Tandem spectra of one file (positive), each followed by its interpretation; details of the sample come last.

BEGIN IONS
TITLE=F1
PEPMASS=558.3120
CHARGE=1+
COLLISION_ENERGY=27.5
69.071 54 C5H9+
85.029 56 C4H5O2+
89.060 34 C4H9O2+
97.029 16 C5H5O2+
111.117 84 C8H15+
127.039 13 C6H7O3+
129.128 100 C8H17O+
145.050 15 C6H9O4+
199.169 19 C12H23O2+
217.180 22 C12H25O3+
END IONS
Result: Ion C24H48NO13+, likely [M+NH4]+ of C24H44O13; structure open. Class: Fatty Acyls.

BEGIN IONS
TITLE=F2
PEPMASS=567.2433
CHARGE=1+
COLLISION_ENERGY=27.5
69.947 25
81.034 23 C5H5O+
145.065 33 C10H9O+
167.070 100 C9H11O3+
173.060 35 C11H9O2+
205.086 36 C12H13O3+
217.085 26 C13H13O3+
247.097 24 C14H15O4+
315.086 22 C17H15O6+
404.146 20 C21H24O8+•
END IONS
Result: Ion C28H39O12+, likely [M+H]+ of C28H38O12; structure open.
Possible structures for C28H38O12 [M+H]+ (probability): COc1cc(C2OCC3C(c4cc(OC)c(OC(CO)CO)c(OC)c4)OCC23)cc(OC)c1OC(CO)CO (in silico) 12%; other 88%

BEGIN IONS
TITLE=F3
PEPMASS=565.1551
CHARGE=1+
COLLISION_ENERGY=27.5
81.034 4
85.029 5 C4H5O2+
107.050 3
123.044 3
137.023 87 C7H5O3+
235.096 9 C13H15O4+
271.059 3
325.105 3
371.113 17 C20H19O7+ (C6H10O7 lost)
389.123 100 C20H21O8+ (C6H8O6 lost)
END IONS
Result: Ion C26H29O14+, likely [M+H]+ of C26H28O14; structure open.

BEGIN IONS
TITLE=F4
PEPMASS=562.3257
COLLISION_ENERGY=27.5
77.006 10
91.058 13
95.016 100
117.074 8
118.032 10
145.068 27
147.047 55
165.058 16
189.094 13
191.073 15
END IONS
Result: Unassigned.

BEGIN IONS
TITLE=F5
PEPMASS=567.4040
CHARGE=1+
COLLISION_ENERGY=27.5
81.071 49 C6H9+
95.086 100 C7H11+
107.086 58 C8H11+
109.102 60 C8H13+
119.086 65 C9H11+
121.101 46 C9H13+
127.039 53 C6H7O3+
149.133 42 C11H17+
201.164 40 C15H21+
423.362 77 C30H47O+ (C6H8O4 lost)
END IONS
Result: Ion formula C36H55O5+; adduct and structure open.

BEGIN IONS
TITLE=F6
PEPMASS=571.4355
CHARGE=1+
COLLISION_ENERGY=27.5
55.055 71 C4H7+
67.055 96 C5H7+
79.055 65 C6H7+
81.071 95 C6H9+
93.071 65 C7H9+
95.086 68 C7H11+
131.086 74 C10H11+
385.310 100 C26H41O2+ (C10H18O3 lost)
553.425 68 C36H57O4+ (H2O lost)
571.436 71 C36H59O5+ precursor
END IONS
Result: Ion formula C36H59O5+; adduct and structure open.

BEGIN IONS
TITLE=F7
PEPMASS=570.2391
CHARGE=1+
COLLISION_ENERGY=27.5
69.034 18 C4H5O+
85.029 100 C4H5O2+
87.008 20 C3H3O3+
97.029 22 C5H5O2+
105.019 32 C3H5O4+
109.029 17 C6H5O2+
127.039 40 C6H7O3+
141.018 14 C6H5O4+
145.050 14 C6H9O4+
231.050 15 C9H11O7+
END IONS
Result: Ion C23H40NO15+, likely [M+NH4]+ of C23H36O15; structure open.

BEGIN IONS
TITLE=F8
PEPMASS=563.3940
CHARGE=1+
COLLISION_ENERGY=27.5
55.055 47 C4H7+
67.055 97 C5H7+
79.055 54 C6H7+
81.071 100 C6H9+
91.055 55 C7H7+
93.071 60 C7H9+
95.086 63 C7H11+
105.070 44 C8H9+
119.086 43 C9H11+
545.383 65 C33H53O6+ (H2O lost)
END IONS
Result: Ion formula C33H55O7+; adduct and structure open.

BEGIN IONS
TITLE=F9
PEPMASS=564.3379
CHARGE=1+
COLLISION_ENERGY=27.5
67.055 100 C5H7+
79.055 65 C6H7+
81.071 90 C6H9+
91.055 78 C7H7+
93.071 93 C7H9+
95.086 51 C7H11+
107.086 54 C8H11+
269.175 87 C15H25O4+
275.201 55 C18H27O2+
349.237 65
END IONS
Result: Ion C27H50NO11+, likely [M+NH4]+ of C27H46O11; structure open.

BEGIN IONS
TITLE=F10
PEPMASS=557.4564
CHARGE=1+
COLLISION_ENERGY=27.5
67.055 41 C5H7+
79.055 20 C6H7+
81.071 42 C6H9+
91.055 23 C7H7+
93.070 23 C7H9+
95.086 30 C7H11+
105.070 27 C8H9+
119.086 33 C9H11+
131.086 20 C10H11+
557.457 100 C36H61O4+ precursor
END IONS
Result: Ion formula C36H61O4+; adduct and structure open.

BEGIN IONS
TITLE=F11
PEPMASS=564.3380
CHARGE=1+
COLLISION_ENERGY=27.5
67.055 100 C5H7+
79.055 59 C6H7+
81.071 93 C6H9+
91.055 87 C7H7+
93.070 100 C7H9+
95.086 50 C7H11+
105.070 99 C8H9+
107.086 46 C8H11+
269.175 64 C15H25O4+
351.253 44 C21H35O4+
END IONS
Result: Ion C27H50NO11+, likely [M+NH4]+ of C27H46O11; structure open.

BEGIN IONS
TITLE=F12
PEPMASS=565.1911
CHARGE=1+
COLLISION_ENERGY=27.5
107.050 70 C7H7O+
135.080 38 C9H11O+
137.060 35 C8H9O2+
148.052 40 C9H8O2+•
161.060 37 C10H9O2+
163.075 100 C10H11O2+
167.070 41 C9H11O3+
178.062 68 C10H10O3+•
193.086 54 C11H13O3+
317.138 77 C18H21O5+
END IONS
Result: Ion formula C27H33O13+; adduct and structure open.

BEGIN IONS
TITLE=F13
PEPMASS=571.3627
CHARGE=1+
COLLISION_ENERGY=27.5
67.055 30 C5H7+
69.071 18 C5H9+
79.055 35 C6H7+
81.071 24 C6H9+
91.055 27 C7H7+
93.070 25 C7H9+
105.070 21 C8H9+
273.185 17 C18H25O2+
291.195 66 C18H27O3+
571.361 100 C34H51O7+ precursor
END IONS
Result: Ion formula C34H51O7+; adduct and structure open.

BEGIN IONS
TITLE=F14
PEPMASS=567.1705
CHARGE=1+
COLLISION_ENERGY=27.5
79.055 5 C6H7+
107.049 20 C7H7O+
125.060 5 C7H9O2+
137.060 100 C8H9O2+
139.075 5 C8H11O2+
163.039 5 C9H7O3+
165.055 8 C9H9O3+
167.070 15 C9H11O3+
195.065 5 C10H11O4+
319.117 33 C17H19O6+
END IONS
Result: Ion formula C26H31O14+; adduct and structure open.

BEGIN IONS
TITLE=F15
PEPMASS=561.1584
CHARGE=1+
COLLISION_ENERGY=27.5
91.055 4 C7H7+
123.045 3 C7H7O2+
249.053 4 C14H10NaO3+
267.065 4 C16H11O4+
317.084 18 C11H18NaO9+
321.059 3 C13H14NaO8+
335.095 7 C11H20NaO10+
453.100 5 C18H22NaO12+ (C7H8O lost)
517.168 3 C24H30NaO11+ (CO2 lost)
561.158 100 C25H30NaO13+ precursor
END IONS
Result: Ion C25H30NaO13+, likely [M+Na]+ of C25H30O13; structure open.
Possible structures for C25H30O13 [M+Na]+ (probability): O=C(OCc1ccccc1)c1c(O)cccc1OC1OC(COC2OCC(O)C(O)C2O)C(O)C(O)C1O (in silico) 15%; O=C(OCc1ccccc1)c1c(O)cccc1OC1OC(COC2OCC(O)(CO)C2O)C(O)C(O)C1O 8%; other 77%

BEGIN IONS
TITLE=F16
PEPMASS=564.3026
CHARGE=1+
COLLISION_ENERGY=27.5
86.097 75 C5H12N+
120.081 100 C8H10N+
143.118 25 C7H15N2O+
171.113 18 C8H15N2O2+
233.165 32 C14H21N2O+
261.160 16 C15H21N2O2+
304.151 5 C12H22N3O6+
316.089 7 C10H14N5O7+
318.181 23 C17H24N3O3+
403.270 10
END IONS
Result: Ion C27H42N5O8+, likely [M+H]+ of C27H41N5O8; structure open.

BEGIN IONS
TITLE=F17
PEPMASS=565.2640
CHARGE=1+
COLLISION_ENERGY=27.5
67.055 61 C5H7+
79.055 73 C6H7+
81.071 52 C6H9+
91.055 67 C7H7+
93.070 100 C7H9+
109.029 72 C6H5O2+
147.117 63 C11H15+
171.117 52 C13H15+
197.081 51 C10H13O4+
207.138 98 C13H19O2+
END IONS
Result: Ion formula C29H41O11+; adduct and structure open.

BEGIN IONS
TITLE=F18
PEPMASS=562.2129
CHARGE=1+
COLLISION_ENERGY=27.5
69.034 86 C4H5O+
81.034 31 C5H5O+
85.029 100 C4H5O2+
87.008 36 C3H3O3+
97.029 86 C5H5O2+
105.019 52 C3H5O4+
109.029 31 C6H5O2+
115.039 31 C5H7O3+
127.039 80 C6H7O3+
145.050 40 C6H9O4+
END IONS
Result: Ion C24H36NO14+, likely [M+NH4]+ of C24H32O14; structure open.

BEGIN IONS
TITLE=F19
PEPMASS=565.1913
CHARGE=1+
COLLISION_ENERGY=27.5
107.050 86 C7H7O+
133.065 44 C9H9O+
137.060 47 C8H9O2+
148.052 44 C9H8O2+•
161.060 61 C10H9O2+
163.075 100 C10H11O2+
167.070 41 C9H11O3+
178.063 91 C10H10O3+•
193.086 74 C11H13O3+
317.138 62 C18H21O5+
END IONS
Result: Ion formula C27H33O13+; adduct and structure open.

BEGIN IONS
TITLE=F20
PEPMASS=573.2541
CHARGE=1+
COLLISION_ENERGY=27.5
57.034 15 C3H5O+
71.050 88 C4H7O+
83.050 13 C5H7O+
85.029 100 C4H5O2+
111.044 17 C6H7O2+
129.055 24 C6H9O3+
203.107 11 C13H15O2+
247.133 54 C15H19O3+
265.143 21 C15H21O4+
409.184 13
END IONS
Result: Ion C27H41O13+, likely [M+H]+ of C27H40O13; structure open.

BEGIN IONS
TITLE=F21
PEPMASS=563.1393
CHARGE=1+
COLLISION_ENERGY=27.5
137.023 10 C7H5O3+
149.024 3
212.047 5
240.042 5
255.065 4 C15H11O4+
257.044 7 C14H9O5+
283.060 4 C16H11O5+
285.039 28 C15H9O6+
300.063 17 C16H12O6+•
315.086 100 C17H15O6+
END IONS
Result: Ion C26H27O14+, likely [M+H]+ of C26H26O14; structure open.

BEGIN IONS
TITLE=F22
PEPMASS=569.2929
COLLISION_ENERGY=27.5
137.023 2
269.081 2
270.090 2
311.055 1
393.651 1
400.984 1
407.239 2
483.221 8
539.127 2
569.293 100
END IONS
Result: Not annotated.

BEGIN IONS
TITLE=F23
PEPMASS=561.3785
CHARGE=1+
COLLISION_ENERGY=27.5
67.055 62 C5H7+
79.055 51 C6H7+
81.071 100 C6H9+
91.055 64 C7H7+
93.070 56 C7H9+
105.070 61 C8H9+
119.086 62 C9H11+
147.117 86 C11H15+
259.206 48 C18H27O+
285.170 46 C15H25O5+
END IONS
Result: Ion formula C33H53O7+; adduct and structure open.

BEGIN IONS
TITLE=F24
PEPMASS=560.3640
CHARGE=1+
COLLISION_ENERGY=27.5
73.066 9 C4H9O+
85.065 31 C5H9O+
87.045 60 C4H7O2+
89.060 100 C4H9O2+
117.055 8 C5H9O3+
129.091 33 C7H13O2+
133.086 59 C6H13O3+
173.117 13 C9H17O3+
177.112 15 C8H17O4+
313.070 26
END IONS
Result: Ion C25H54NO12+, likely [M+NH4]+ of C25H50O12; structure open. Class: Organooxygen compounds.
Possible structures for C25H50O12 [M+NH4]+ (probability): C=CCOCCOCCOCCOCCOCCOCCOCCOCCOCCOCCOCCO 44%; CC(C)(C)OC(=O)CCOCCOCCOCCOCCOCCOCCOCCOCCOCCO 5%; C=C(C)OCCOCCOCCOCCOCCOCCOCCOCCOCCOCCOCCO (in silico) 3%; other 48%

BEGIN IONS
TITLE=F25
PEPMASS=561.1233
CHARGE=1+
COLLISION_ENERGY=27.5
212.047 2
240.042 6
255.065 7 C15H11O4+
268.037 5
283.060 8 C16H11O5+
298.047 5
313.070 100 C17H13O6+
314.073 2
END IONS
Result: Ion C26H25O14+, likely [M+H]+ of C26H24O14; structure open.
Possible structures for C26H24O14 [M+H]+ (probability): COc1cc2c(=O)c(-c3ccc4c(c3)OCO4)coc2cc1OC1OC(COC(=O)CC(=O)O)C(O)C(O)C1O (in silico) 17%; other 83%

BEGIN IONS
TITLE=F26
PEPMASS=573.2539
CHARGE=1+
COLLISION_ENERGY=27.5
57.034 13 C3H5O+
71.050 92 C4H7O+
85.029 100 C4H5O2+
95.050 10 C6H7O+
105.070 10 C8H9+
111.044 16 C6H7O2+
129.055 23 C6H9O3+
247.133 49 C15H19O3+
265.143 19 C15H21O4+
409.185 14 C21H29O8+ (C6H12O5 lost)
END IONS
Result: Ion C27H41O13+, likely [M+H]+ of C27H40O13; structure open.

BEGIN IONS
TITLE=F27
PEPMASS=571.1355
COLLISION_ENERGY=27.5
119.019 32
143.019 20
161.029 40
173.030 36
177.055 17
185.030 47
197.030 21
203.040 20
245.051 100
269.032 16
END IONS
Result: No annotation.

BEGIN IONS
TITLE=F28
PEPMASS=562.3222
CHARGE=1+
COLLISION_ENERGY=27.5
67.055 64 C5H7+
79.055 46 C6H7+
81.071 82 C6H9+
91.055 60 C7H7+
93.070 53 C7H9+
105.070 61 C8H9+
109.101 57 C8H13+
133.101 74 C10H13+
253.143 100 C14H21O4+
365.232 65 C21H33O5+ (C6H15NO6 lost)
END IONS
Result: Ion C27H48NO11+, likely [M+NH4]+ of C27H44O11; structure open.

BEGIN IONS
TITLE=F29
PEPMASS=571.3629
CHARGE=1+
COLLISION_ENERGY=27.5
67.055 96 C5H7+
79.055 88 C6H7+
81.071 68 C6H9+
91.055 77 C7H7+
93.070 66 C7H9+
95.050 70 C6H7O+
105.070 64 C8H9+
109.065 67 C7H9O+
273.185 57 C18H25O2+
291.195 100 C18H27O3+
END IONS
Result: Ion formula C34H51O7+; adduct and structure open.

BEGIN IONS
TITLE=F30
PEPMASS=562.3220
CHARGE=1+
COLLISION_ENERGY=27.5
67.055 82 C5H7+
81.071 72 C6H9+
91.055 60 C7H7+
93.070 49 C7H9+
105.070 49 C8H9+
107.086 42 C8H11+
109.102 54 C8H13+
133.101 59 C10H13+
253.143 100 C14H21O4+
365.233 91 C21H33O5+ (C6H15NO6 lost)
END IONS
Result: Ion C27H48NO11+, likely [M+NH4]+ of C27H44O11; structure open.

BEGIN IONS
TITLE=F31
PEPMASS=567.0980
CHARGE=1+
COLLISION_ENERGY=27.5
69.034 7 C4H5O+
81.034 9 C5H5O+
85.029 13 C4H5O2+
97.029 5 C5H5O2+
109.029 8 C6H5O2+
127.039 10 C6H7O3+
153.018 12 C7H5O4+
159.029 4 C6H7O5+
245.044 5 C13H9O5+
319.045 100 C15H11O8+
END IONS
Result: Level 3: related to the [M+H]+ ion of Quercetin 3-O-malonylglucoside, O=C(O)CC(=O)OCC1OC(Oc2c(-c3ccc(O)c(O)c3)oc3cc(O)cc(O)c3c2=O)C(O)C(O)C1O, with +O (+15.9949 Da). Formula C24H22O16, [M+H]+. Most simply an extra oxygen (hydroxylated or oxidized form), position undetermined.

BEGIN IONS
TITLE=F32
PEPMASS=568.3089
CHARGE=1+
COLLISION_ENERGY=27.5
69.071 8 C5H9+
86.097 100 C5H12N+
110.072 63 C5H8N3+
112.040 10 C5H6NO2+
143.118 7 C7H15N2O+
156.077 68 C6H10N3O2+
269.161 18 C12H21N4O3+
272.160 8 C12H22N3O4+
300.155 19 C13H22N3O5+
568.309 25 C25H42N7O8+ precursor
END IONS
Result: Ion formula C25H42N7O8+; adduct and structure open. Class: Polypeptides.

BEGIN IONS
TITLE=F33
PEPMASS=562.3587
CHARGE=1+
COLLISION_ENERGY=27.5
67.055 33 C5H7+
79.055 35 C6H7+
81.034 89 C5H5O+
81.071 34 C6H9+
91.055 36 C7H7+
193.123 37 C12H17O2+
267.159 100 C15H23O4+
365.232 41
459.274 39 C27H39O6+ (CH13NO4 lost)
477.285 35 C27H41O7+ (CH11NO3 lost)
END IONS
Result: Ion C28H52NO10+, likely [M+NH4]+ of C28H48O10; structure open.

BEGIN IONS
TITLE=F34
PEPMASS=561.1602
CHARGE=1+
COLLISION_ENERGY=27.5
195.029 46 C9H7O5+
231.029 72 C12H7O5+
243.029 55 C13H7O5+
249.039 42 C12H9O6+
273.039 45 C14H9O6+
285.039 100 C15H9O6+
327.050 75 C17H11O7+
363.071 76 C17H15O9+ (C10H14O4 lost)
405.083 61 C19H17O10+ (C8H12O3 lost)
429.119 61 C22H21O9+ (C5H8O4 lost)
END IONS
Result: Ion formula C27H29O13+; adduct and structure open.

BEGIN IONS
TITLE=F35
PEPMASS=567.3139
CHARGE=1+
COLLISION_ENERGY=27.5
67.055 42 C5H7+
79.055 23 C6H7+
81.034 29 C5H5O+
81.071 27 C6H9+
91.055 22 C7H7+
93.070 18 C7H9+
105.070 15 C8H9+
283.151 100 C13H24NaO5+
339.178 41 C16H28NaO6+
507.328 16
END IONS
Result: Ion C28H48NaO10+, likely [M+Na]+ of C28H48O10; structure open.

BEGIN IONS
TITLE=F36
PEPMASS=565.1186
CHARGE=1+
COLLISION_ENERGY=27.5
69.034 6 C4H5O+
81.034 7 C5H5O+
85.029 9 C4H5O2+
87.008 4 C3H3O3+
97.029 6 C5H5O2+
109.029 5 C6H5O2+
127.039 8 C6H7O3+
153.018 7 C7H5O4+
302.042 13 C15H10O7+•
317.065 100 C16H13O7+
END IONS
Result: Isorhamnetin 3-(6''-malonylglucoside), COc1cc(-c2oc3cc(O)cc(O)c3c(=O)c2OC2OC(COC(=O)CC(=O)O)C(O)C(O)C2O)ccc1O or a close isomer (C25H24O15, [M+H]+). Class: Flavonoids.
Possible structures for C25H24O15 [M+H]+ (probability): Isorhamnetin 3-(6''-malonylglucoside), COc1cc(-c2oc3cc(O)cc(O)c3c(=O)c2OC2OC(COC(=O)CC(=O)O)C(O)C(O)C2O)ccc1O 48%; other 52%

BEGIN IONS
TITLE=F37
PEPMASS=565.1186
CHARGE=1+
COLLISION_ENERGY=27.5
69.034 6 C4H5O+
81.034 7 C5H5O+
85.029 9 C4H5O2+
87.008 4 C3H3O3+
97.029 6 C5H5O2+
109.029 5 C6H5O2+
127.039 8 C6H7O3+
153.018 7 C7H5O4+
302.042 13 C15H10O7+•
317.065 100 C16H13O7+
END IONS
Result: Isorhamnetin 3-(6''-malonylglucoside), COc1cc(-c2oc3cc(O)cc(O)c3c(=O)c2OC2OC(COC(=O)CC(=O)O)C(O)C(O)C2O)ccc1O or a close isomer (C25H24O15, [M+H]+).
Possible structures for C25H24O15 [M+H]+ (probability): Isorhamnetin 3-(6''-malonylglucoside), COc1cc(-c2oc3cc(O)cc(O)c3c(=O)c2OC2OC(COC(=O)CC(=O)O)C(O)C(O)C2O)ccc1O 48%; other 52%

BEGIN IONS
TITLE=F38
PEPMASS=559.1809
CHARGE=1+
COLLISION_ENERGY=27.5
81.034 25 C5H5O+
85.029 33 C4H5O2+
127.039 26 C6H7O3+
137.060 83 C8H9O2+
175.076 29 C11H11O2+
219.080 31 C16H11O+
251.107 36 C17H15O2+
279.102 40 C18H15O3+
311.128 100 C19H19O4+
353.138 29 C21H21O5+
END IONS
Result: Ion formula C28H31O12+; adduct and structure open.

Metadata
Species named by the depositors: Indigofera bungeana
Instrument: Q Exactive
Dataset: Reference metabolome of Indigofera bungeana, several tissues, redundant spectra removed
